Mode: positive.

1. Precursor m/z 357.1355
101.0607[5%] = C5H9O2+
109.1009[5%] = C8H13+
123.0434[6%]
135.0823[5%]
139.0773[5%]
209.0806[7%]
274.0472[96%] = C14H10O6+•
275.0518[21%]
276.0553[6%]
289.0714[100%] = C15H13O6+ (C5H8 lost)
290.0745[20%]
291.0770[6%]
301.0734[9%] = C16H13O6+ (C4H8 lost)
327.0816[15%]
328.0936[5%]
357.1335[14%] = C20H21O6+ precursor
Annotation: C20H21O6+; most likely C20H20O6 as [M+H]+. No structure assigned. (p = 0.91). Retention time: 4.4 min.

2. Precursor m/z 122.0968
77.0394[5%] = C6H5+ (C2H7N lost)
79.0546[20%] = C6H7+ (C2H5N lost)
81.0708[4%] = C6H9+ (C2H3N lost)
82.0685[2%]
92.0476[3%]
95.0503[9%]
105.0456[12%]
106.0659[32%] = C7H8N+ (CH4 lost)
107.0458[2%]
107.0719[22%]
108.0772[2%]
120.0818[16%]
122.0965[100%] = C8H12N+ precursor
Annotation: C8H12N+; most likely C8H11N as [M+H]+. No structure assigned. (p = 1.00). Retention time: 7.3 min.
Chance of each structure for C8H11N [M+H]+: 2,4,6-Trimethylpyridine, Cc1cc(C)nc(C)c1, p=0.38 | 2,3,6-trimethylpyridine, Cc1ccc(C)c(C)n1, p=0.04 | something else, p=0.58

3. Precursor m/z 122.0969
77.0402[7%]
79.0543[19%] = C6H7+ (C2H5N lost)
80.0595[2%]
92.0520[2%]
95.0492[8%]
105.0450[8%]
106.0660[33%] = C7H8N+ (CH4 lost)
107.0720[19%]
108.0806[4%] = C7H10N+ (CH2 lost)
120.0821[12%]
122.0967[100%] = C8H12N+ precursor
Annotation: C8H12N+; most likely C8H11N as [M+H]+. No structure assigned. Class: Pyridines and derivatives. (p = 1.00). Retention time: 7.4 min.
Chance of each structure for C8H11N [M+H]+: 2,4,6-Trimethylpyridine, Cc1cc(C)nc(C)c1, p=0.38 | 2,3,6-trimethylpyridine, Cc1ccc(C)c(C)n1, p=0.04 | something else, p=0.58

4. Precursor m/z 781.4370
85.0289[21%] = C4H5O2+
129.0551[27%] = C6H9O3+
147.0663[19%] = C6H11O4+
147.1166[13%] = C11H15+
157.1022[20%] = C12H13+
169.0502[15%] = C8H9O4+
187.0606[24%] = C8H11O5+
205.0717[52%] = C8H13O6+
253.1959[100%] = C19H25+
254.1986[24%]
271.2048[27%] = C19H27O+
315.1095[13%] = C14H19O8+
395.2981[14%] = C27H39O2+
413.3057[13%] = C27H41O3+
621.3272[21%] = C33H49O11+
705.3853[12%] = C38H57O12+ (C3H8O2 lost)
763.4228[41%]
781.4379[21%] = C41H65O14+ precursor
Annotation: C41H65O14+; most likely C41H64O14 as [M+H]+. No structure assigned. Class: Steroids and steroid derivatives. (p = 0.95). Retention time: 4.2 min.

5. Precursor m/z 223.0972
103.0542[6%] = C8H7+
117.0694[7%] = C9H9+
119.0479[7%]
119.0841[6%]
121.0664[12%]
146.0721[10%] = C10H10O+•
147.0451[14%] = C9H7O2+ (C3H8O2 lost)
147.0811[8%] = C10H11O+ (C2H4O3 lost)
149.0602[8%] = C9H9O2+ (C3H6O2 lost)
161.0614[11%]
162.0685[18%] = C10H10O2+•
163.0743[9%]
177.0919[100%] = C11H13O2+ (CH2O2 lost)
190.0623[14%] = C11H10O3+•
205.0870[50%] = C12H13O3+ (H2O lost)
206.0505[7%]
206.0921[12%]
221.0821[7%]
Annotation: Level 3: related to the [M+H]+ ion of 6-hydroxy-8-methoxy-3-methyl-3,4-dihydroisocoumarin, COc1cc(O)cc2c1C(=O)OC(C)C2, with +CH2 (+14.0157 Da). So [M+H]+ of C12H14O4. The link is tentative. Retention time: 3.4 min.

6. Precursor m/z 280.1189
134.0603[11%] = C8H8NO+
162.0554[57%] = C9H8NO2+
163.0596[6%]
164.0709[4%] = C9H10NO2+
180.0661[15%] = C9H10NO3+
190.0505[73%] = C10H8NO3+ (C4H10O2 lost)
191.0525[9%]
192.0661[8%] = C10H10NO3+ (C4H8O2 lost)
208.0613[100%] = C10H10NO4+ (C4H8O lost)
209.0653[10%]
216.1024[4%] = C13H14NO2+ (CH2O2 + H2O lost)
226.0876[4%] = C14H12NO2+ (3 H2O lost)
244.0973[6%] = C14H14NO3+ (2 H2O lost)
262.1081[6%] = C14H16NO4+ (H2O lost)
Annotation: Composition C14H18NO5+; not identified further. (p = 1.00). Retention time: 3.2 min.

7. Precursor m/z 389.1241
97.0660[18%] = C6H9O+
121.1017[9%] = C9H13+
248.0318[10%]
263.0518[11%]
275.0565[26%] = C14H11O6+
276.0279[25%] = C13H8O7+•
291.0525[100%] = C14H11O7+ (C6H10O lost)
292.0563[19%]
301.0401[13%]
306.0380[25%] = C14H10O8+•
319.0473[31%] = C15H11O8+ (C5H10 lost)
321.0612[66%] = C15H13O8+ (C5H8 lost)
322.0654[10%]
343.1189[37%] = C19H19O6+ (CH2O2 lost)
344.1271[11%] = C19H20O6+•
347.0763[15%] = C17H15O8+ (C3H6 lost)
371.1132[17%] = C20H19O7+ (H2O lost)
389.1245[39%] = C20H21O8+ precursor
Annotation: C20H21O8+; most likely C20H20O8 as [M+H]+. No structure assigned. (p = 0.97). Retention time: 4.7 min.
Chance of each structure for C20H20O8 [M+H]+: peniciherqueinone, COc1c(O)c2c3c(c1O)C(=O)C1(O)C(=C3C(C)=C(O)C2=O)OC(C)C1(C)C, p=0.30 | COc1c(O)c2c3c(c1O)C(=O)C1(O)OC(C)C(C)(C)C1=C3C(C)=C(O)C2=O, p=0.08 | something else, p=0.62

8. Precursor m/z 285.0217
92.0498[71%] = C6H6N+
108.0447[100%] = C6H6NO+
109.0483[7%]
110.0597[8%] = C6H8NO+
120.0548[5%]
130.0165[14%] = C4H5ClN3+
156.0119[84%] = C6H6NO2S+
157.0147[6%]
Annotation: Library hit: Sulfachloropyridazine; C10H9ClN4O2S; [M+H]+; N(c1ccc(Cl)nn1)S(=O)(=O)c1ccc(N)cc1. Retention time: 2.7 min.

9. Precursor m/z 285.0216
92.0502[60%] = C6H6N+
93.0526[6%]
106.0653[6%]
108.0450[100%] = C6H6NO+
109.0462[8%]
110.0607[9%] = C6H8NO+
130.0173[11%] = C4H5ClN3+
156.0123[80%] = C6H6NO2S+
Annotation: Putatively Sulfachloropyridazine (C10H9ClN4O2S, [M+H]+): Nc1ccc(S(=O)(=O)Nc2ccc(Cl)nn2)cc1. Retention time: 2.8 min.

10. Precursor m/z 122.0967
66.0470[3%]
77.0388[7%] = C6H5+ (C2H7N lost)
78.0352[3%] = C5H4N+ (C3H8 lost)
79.0554[16%] = C6H7+ (C2H5N lost)
95.0481[6%]
105.0442[8%]
106.0653[25%] = C7H8N+ (CH4 lost)
107.0730[21%] = C7H9N+•
108.0742[3%]
120.0808[8%]
122.0969[100%] = C8H12N+ precursor
Annotation: C8H12N+; most likely C8H11N as [M+H]+. No structure assigned. (p = 1.00). Retention time: 7.3 min.
Chance of each structure for C8H11N [M+H]+: 2,4,6-Trimethylpyridine, Cc1cc(C)nc(C)c1, p=0.38 | 2,3,6-trimethylpyridine, Cc1ccc(C)c(C)n1, p=0.04 | something else, p=0.58

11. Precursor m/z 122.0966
77.0402[4%]
79.0556[9%] = C6H7+ (C2H5N lost)
81.0674[2%]
105.0457[7%]
106.0653[11%] = C7H8N+ (CH4 lost)
107.0738[21%] = C7H9N+•
108.0800[3%]
120.0817[8%]
122.0962[100%] = C8H12N+ precursor
Annotation: C8H12N+; most likely C8H11N as [M+H]+. No structure assigned. (p = 1.00). Retention time: 7.1 min.
Chance of each structure for C8H11N [M+H]+: 2,4,6-Trimethylpyridine, Cc1cc(C)nc(C)c1, p=0.38 | 2,3,6-trimethylpyridine, Cc1ccc(C)c(C)n1, p=0.04 | something else, p=0.58

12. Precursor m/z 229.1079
81.0310[6%]
83.0512[18%]
93.0717[5%]
105.0705[10%] = C8H9+
106.0659[9%]
109.0642[8%] = C7H9O+
111.0822[5%]
123.0798[10%] = C8H11O+
127.0385[6%] = C6H7O3+
137.0598[10%]
139.0424[7%]
151.0754[24%] = C9H11O2+ (C2H6O3 lost)
157.0504[100%] = C7H9O4+ (C4H8O lost)
158.0541[6%]
167.0378[6%]
179.0702[6%] = C10H11O3+ (CH6O2 lost)
193.0876[24%] = C11H13O3+ (2 H2O lost)
229.1080[17%] = C11H17O5+ precursor
Annotation: C11H17O5+; most likely C11H16O5 as [M+H]+. No structure assigned. (p = 0.93). Retention time: 2.5 min.

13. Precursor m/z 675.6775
97.1021[5%] = C7H13+
111.1174[4%] = C8H15+
114.0920[4%] = C6H12NO+
128.1077[4%] = C7H14NO+
135.1176[6%] = C10H15+
149.1337[5%] = C11H17+
303.3060[15%] = C22H39+
321.3168[27%] = C22H41O+
322.3199[6%]
338.3434[100%] = C22H44NO+
339.3465[26%]
Annotation: Composition C44H87N2O2+; not identified further. (p = 0.99). Retention time: 6.8 min.

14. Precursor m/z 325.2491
70.0660[100%] = C4H8N+
71.0680[7%]
81.0690[5%]
84.0816[27%] = C5H10N+
102.0921[7%] = C5H12NO+
109.1003[5%]
111.0817[6%] = C7H11O+
112.0764[30%] = C6H10NO+
121.1020[11%] = C9H13+
123.0806[8%] = C8H11O+
137.0950[8%]
193.0828[6%]
196.1708[36%] = C12H22NO+
199.1415[6%]
224.1664[35%] = C13H22NO2+
307.2394[74%] = C18H31N2O2+ (H2O lost)
308.2448[14%]
323.1476[6%]
Annotation: C18H33N2O3+; most likely C18H32N2O3 as [M+H]+. No structure assigned. Class: Carboxylic acids and derivatives. (p = 0.92). Retention time: 3.9 min.
Chance of each structure for C18H32N2O3 [M+H]+: CCCCCCCC(=O)N1CCCC1C(=O)N1CCCC1CO (in silico), p=0.14 | something else, p=0.86

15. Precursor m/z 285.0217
92.0500[59%] = C6H6N+
93.0534[6%]
108.0451[100%] = C6H6NO+
109.0490[4%]
110.0601[5%] = C6H8NO+
130.0174[10%] = C4H5ClN3+
156.0122[68%] = C6H6NO2S+
Annotation: Level 2: Sulfachloropyridazine | C10H9ClN4O2S | [M+H]+ | c1cc(N)ccc1S(=O)(=O)Nc1ccc(Cl)nn1. Retention time: 2.8 min.

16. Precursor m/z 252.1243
103.0538[4%] = C8H7+
105.0704[9%] = C8H9+
118.0651[9%] = C8H8N+
119.0736[11%] = C8H9N+•
120.0807[10%] = C8H10N+
121.0654[11%] = C8H9O+
129.0701[8%] = C10H9+
144.0811[4%] = C10H10N+
146.0970[100%] = C10H12N+
147.1000[8%]
192.1036[19%] = C11H14NO2+ (C2H4O2 lost)
206.1180[7%] = C12H16NO2+ (CH2O2 lost)
Annotation: C13H18NO4+; most likely C13H17NO4 as [M+H]+. No structure assigned. (p = 1.00). Retention time: 2.4 min.
Chance of each structure for C13H17NO4 [M+H]+: 1-methyl hydrogen 3-phenyl-2(s),2'(s)-iminodipropionate, COC(=O)C(Cc1ccccc1)NC(C)C(=O)O, p=0.24 | something else, p=0.76

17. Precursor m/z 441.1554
211.0874[10%]
293.0792[9%]
321.0762[12%] = C19H13O5+
347.1298[13%] = C22H19O4+ (C2H6O4 lost)
351.0865[22%] = C20H15O6+ (C4H10O2 lost)
353.1032[8%] = C20H17O6+ (C4H8O2 lost)
365.1402[9%] = C22H21O5+ (C2H4O3 lost)
367.0830[7%] = C20H15O7+ (C4H10O lost)
369.0972[56%] = C20H17O7+ (C4H8O lost)
370.1027[13%]
371.1129[9%] = C20H19O7+ (C4H6O lost)
375.1229[10%] = C23H19O5+ (CH6O3 lost)
381.0962[12%] = C21H17O7+ (C3H8O lost)
393.1354[18%] = C23H21O6+ (CH4O2 lost)
405.1332[18%] = C24H21O6+ (2 H2O lost)
423.1447[43%] = C24H23O7+ (H2O lost)
424.1474[11%]
441.1556[100%] = C24H25O8+ precursor
Annotation: Composition C24H25O8+; not identified further. (p = 0.94). Retention time: 3.6 min.

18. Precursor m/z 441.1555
323.0902[6%] = C19H15O5+
341.1049[8%] = C19H17O6+
351.0876[27%] = C20H15O6+ (C4H10O2 lost)
352.0930[9%]
353.1038[8%] = C20H17O6+ (C4H8O2 lost)
363.0896[9%] = C21H15O6+ (C3H10O2 lost)
369.0981[60%] = C20H17O7+ (C4H8O lost)
370.1025[14%]
371.1080[5%]
377.1339[6%]
381.0991[13%] = C21H17O7+ (C3H8O lost)
382.1016[5%]
395.1501[7%] = C23H23O6+ (CH2O2 lost)
405.1349[21%] = C24H21O6+ (2 H2O lost)
406.1360[13%]
423.1454[57%] = C24H23O7+ (H2O lost)
424.1514[13%]
441.1551[100%] = C24H25O8+ precursor
Annotation: Composition C24H25O8+; not identified further. (p = 0.98). Retention time: 3.5 min.

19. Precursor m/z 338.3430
69.0707[34%] = C5H9+
81.0714[39%]
83.0861[100%] = C6H11+
95.0868[40%] = C7H11+
97.0661[47%] = C6H9O+
97.1018[68%] = C7H13+
100.0764[45%] = C5H10NO+
107.0860[64%] = C8H11+
109.1018[51%] = C8H13+
111.0812[40%] = C7H11O+
121.1016[57%] = C9H13+
125.0954[33%] = C8H13O+
128.1066[43%] = C7H14NO+
135.1178[42%] = C10H15+
149.1330[35%] = C11H17+
209.0809[36%]
256.2645[45%]
338.3441[84%] = C22H44NO+ precursor
Annotation: Level 3: C22H43NO | [M+H]+ | FA 22:1 amide or isomer. Retention time: 6.9 min.

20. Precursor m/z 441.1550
323.0936[7%] = C19H15O5+
341.0994[7%]
351.0871[26%] = C20H15O6+ (C4H10O2 lost)
352.0879[7%]
353.1008[12%] = C20H17O6+ (C4H8O2 lost)
363.0916[8%]
369.0974[63%] = C20H17O7+ (C4H8O lost)
370.1015[15%]
371.1122[5%] = C20H19O7+ (C4H6O lost)
377.1371[8%] = C23H21O5+ (CH2O2 + H2O lost)
380.0867[7%]
381.0972[14%] = C21H17O7+ (C3H8O lost)
387.1264[6%] = C24H19O5+ (3 H2O lost)
395.1511[6%] = C23H23O6+ (CH2O2 lost)
405.1335[25%] = C24H21O6+ (2 H2O lost)
423.1459[49%] = C24H23O7+ (H2O lost)
424.1465[12%]
441.1556[100%] = C24H25O8+ precursor
Annotation: Composition C24H25O8+; not identified further. (p = 0.98). Retention time: 3.5 min.

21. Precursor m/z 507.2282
105.0341[32%] = C7H5O+ benzoyl
117.0702[15%] = C9H9+
122.0603[8%] = C7H8NO+
134.0968[5%] = C9H12N+
224.1090[17%] = C15H14NO+
238.1238[100%] = C16H16NO+
239.1266[21%]
256.1343[8%] = C16H18NO2+
Annotation: Putatively Asperphenamate (C32H30N2O4, [M+H]+): c1ccccc1CC(NC(=O)c1ccccc1)C(=O)OCC(Cc1ccccc1)NC(=O)c1ccccc1. Retention time: 4.9 min.

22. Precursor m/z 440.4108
102.0918[15%] = C5H12NO+
123.1175[5%] = C9H15+
283.2636[75%] = C18H35O2+
284.2679[12%]
300.2906[15%] = C18H38NO2+
301.2950[4%]
340.3221[100%] = C21H42NO2+
341.3257[23%]
440.4109[50%] = C27H54NO3+ precursor
Annotation: C27H54NO3+; most likely C27H53NO3 as [M+H]+. No structure assigned. (p = 0.95). Retention time: 5.2 min.
Chance of each structure for C27H53NO3 [M+H]+: CCCCCCCCCCCCCCCC(=O)OCCN1C(C)(C)CC(O)CC1(C)C (in silico), p=0.20 | something else, p=0.80

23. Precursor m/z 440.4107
102.0918[7%] = C5H12NO+
283.2637[60%] = C18H35O2+
284.2680[10%]
300.2916[15%] = C18H38NO2+
340.3217[100%] = C21H42NO2+
341.3262[23%]
440.4114[57%] = C27H54NO3+ precursor
Annotation: C27H54NO3+; most likely C27H53NO3 as [M+H]+. No structure assigned. (p = 0.94). Retention time: 5.2 min.
Chance of each structure for C27H53NO3 [M+H]+: CCCCCCCCCCCCCCCC(=O)OCCN1C(C)(C)CC(O)CC1(C)C (in silico), p=0.20 | something else, p=0.80

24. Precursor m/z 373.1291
97.0661[5%] = C6H9O+
123.0787[5%]
225.0662[17%]
232.0409[5%]
259.0622[5%] = C14H11O5+
260.0281[5%]
275.0566[41%] = C14H11O6+ (C6H10O lost)
303.0505[8%] = C15H11O7+ (C5H10 lost)
305.0671[24%] = C15H13O7+ (C5H8 lost)
315.0876[5%] = C17H15O6+ (C3H6O lost)
317.0648[10%] = C16H13O7+ (C4H8 lost)
327.1240[10%] = C19H19O5+ (CH2O2 lost)
329.0638[9%]
331.0847[8%]
343.0825[75%] = C18H15O7+ (C2H6 lost)
344.0862[14%]
358.1072[22%] = C19H18O7+•
373.1299[100%] = C20H21O7+ precursor
Annotation: C20H21O7+; most likely C20H20O7 as [M+H]+. No structure assigned. (p = 0.96). Retention time: 4.7 min.

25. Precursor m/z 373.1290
97.0656[3%] = C6H9O+
123.0818[6%] = C8H11O+
163.0405[6%] = C9H7O3+
165.0567[4%]
232.0359[4%]
275.0547[18%] = C14H11O6+ (C6H10O lost)
287.0561[4%] = C15H11O6+ (C5H10O lost)
297.0745[3%]
302.0381[4%]
305.0664[7%] = C15H13O7+ (C5H8 lost)
317.0669[9%] = C16H13O7+ (C4H8 lost)
318.0688[3%]
327.1245[5%] = C19H19O5+ (CH2O2 lost)
329.0670[6%] = C17H13O7+ (C3H8 lost)
343.0829[70%] = C18H15O7+ (C2H6 lost)
344.0854[11%]
358.1041[18%] = C19H18O7+•
373.1299[100%] = C20H21O7+ precursor
Annotation: C20H21O7+; most likely C20H20O7 as [M+H]+. No structure assigned. (p = 0.96). Retention time: 4.7 min.

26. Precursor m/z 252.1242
103.0549[4%] = C8H7+
105.0705[10%] = C8H9+
118.0652[9%] = C8H8N+
119.0742[12%] = C8H9N+•
120.0808[8%] = C8H10N+
121.0651[15%] = C8H9O+
129.0700[6%] = C10H9+
131.0735[4%]
146.0970[100%] = C10H12N+
147.1009[11%]
192.1032[17%] = C11H14NO2+ (C2H4O2 lost)
206.1187[6%] = C12H16NO2+ (CH2O2 lost)
Annotation: C13H18NO4+; most likely C13H17NO4 as [M+H]+. No structure assigned. Class: Carboxylic acids and derivatives. (p = 1.00). Retention time: 2.4 min.
Chance of each structure for C13H17NO4 [M+H]+: 1-methyl hydrogen 3-phenyl-2(s),2'(s)-iminodipropionate, COC(=O)C(Cc1ccccc1)NC(C)C(=O)O, p=0.24 | something else, p=0.76

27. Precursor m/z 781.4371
85.0292[14%] = C4H5O2+
127.0388[12%] = C6H7O3+
129.0550[25%] = C6H9O3+
147.0652[15%] = C6H11O4+
157.1019[14%] = C12H13+
169.0513[11%]
187.0606[21%] = C8H11O5+
205.0717[44%] = C8H13O6+
237.0770[11%] = C12H13O5+
253.1959[100%] = C19H25+
254.1998[21%]
271.2062[11%] = C19H27O+
395.2955[12%] = C27H39O2+
621.3279[17%] = C33H49O11+
705.3839[11%] = C38H57O12+ (C3H8O2 lost)
763.4257[45%] = C41H63O13+ (H2O lost)
764.4310[22%]
781.4366[19%] = C41H65O14+ precursor
Annotation: C41H65O14+; most likely C41H64O14 as [M+H]+. No structure assigned. Class: Steroids and steroid derivatives. (p = 0.95). Retention time: 4.4 min.

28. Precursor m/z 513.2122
177.0546[32%] = C10H9O3+
350.1149[31%] = C21H18O5+•
365.1015[53%] = C21H17O6+
367.1161[39%]
383.1126[92%] = C21H19O7+
385.1274[29%] = C21H21O7+
421.1297[41%]
423.1426[48%] = C24H23O7+ (C4H10O2 lost)
437.1600[55%] = C25H25O7+ (C3H8O2 lost)
439.1416[95%] = C24H23O8+ (C4H10O lost)
455.1712[100%] = C25H27O8+ (C3H6O lost)
456.1718[32%]
477.1948[29%] = C28H29O7+ (2 H2O lost)
493.1857[45%]
495.2008[55%] = C28H31O8+ (H2O lost)
496.2054[27%]
511.1949[83%]
513.2086[35%] = C28H33O9+ precursor
Annotation: Tentative composition C28H33O9+. (p = 0.60). Retention time: 3.7 min.

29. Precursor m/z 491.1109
373.0515[5%] = C14H9N6O7+
401.0429[39%] = C16H8FN5O7+•
402.0480[10%]
403.0435[19%] = C15H8FN6O7+ (C3H8N2O lost)
413.0441[20%] = C17H8FN5O7+•
415.0372[6%]
419.0545[30%] = C16H10FN5O8+•
420.0615[8%] = C16H11FN5O8+ (C2H5N3 lost)
421.0560[14%] = C15H10FN6O8+ (C3H6N2 lost)
427.0930[6%] = C17H12FN8O5+ (CH2O2 + H2O lost)
431.0537[7%] = C15H8FN8O7+ (C3H8O lost)
455.0904[37%] = C18H12FN8O6+ (2 H2O lost)
456.0916[10%]
457.0854[14%] = C17H13N8O8+ (CH3F lost)
473.1006[34%] = C18H14FN8O7+ (H2O lost)
474.1027[8%]
475.0973[11%]
491.1108[100%] = C18H16FN8O8+ precursor
Annotation: Formula only (level 4): ion C18H16FN8O8+; adduct uncertain. Retention time: 3.4 min.

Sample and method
Organism: ChrysosporiumMerdarium
MS platform: impact HD
Study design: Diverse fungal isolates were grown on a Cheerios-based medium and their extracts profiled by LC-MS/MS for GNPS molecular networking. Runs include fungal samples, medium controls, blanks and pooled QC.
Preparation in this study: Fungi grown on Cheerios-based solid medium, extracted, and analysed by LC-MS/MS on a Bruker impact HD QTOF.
Medium: Cheerios-based medium
Material: fungal culture extract
Study: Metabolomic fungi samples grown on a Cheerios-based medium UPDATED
